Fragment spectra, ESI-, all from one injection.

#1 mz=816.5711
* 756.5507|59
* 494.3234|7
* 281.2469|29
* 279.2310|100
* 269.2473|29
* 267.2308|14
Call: Lipid: PC 35:2 (C43H82NO8P, [M+HCOO]-). RT 9.7 min. Collision energy 25.
Assigned peaks: 267.2308: C17H31O2-; 269.2473: C17H33O2-; 279.2310: C18H31O2-; 281.2469: C18H33O2-; 756.5507: C42H79NO8P- (loss of C2H4O2)

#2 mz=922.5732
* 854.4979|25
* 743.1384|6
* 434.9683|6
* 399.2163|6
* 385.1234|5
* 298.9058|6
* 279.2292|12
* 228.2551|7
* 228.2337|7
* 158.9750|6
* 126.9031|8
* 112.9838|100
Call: Composition C48H86NNaO12P-; not identified further. This ion alone may not settle the call. RT 9.7 min. Collision energy 25.
Assigned peaks: 112.9838: C2H2NaO4-; 279.2292: C16H32NaO2-

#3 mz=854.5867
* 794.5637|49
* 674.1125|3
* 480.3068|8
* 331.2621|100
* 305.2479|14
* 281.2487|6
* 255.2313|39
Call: Level 3: PC 16:0_22:4 | C46H84NO8P | [M+HCOO]-. RT 9.9 min. Collision energy 25.
Assigned peaks: 255.2313: C16H31O2-; 331.2621: C22H35O2-; 480.3068: C23H47NO7P-; 794.5637: C45H81NO8P- (loss of C2H4O2)

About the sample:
Species: Mus musculus
Mass spectrometer: Thermo Q Exactive Plus Orbitrap
Sample metadata: genotype: wild type; method: negative mode, reversed phase C18; treatment: normal diet; time: 16 weeks; material: liver
Data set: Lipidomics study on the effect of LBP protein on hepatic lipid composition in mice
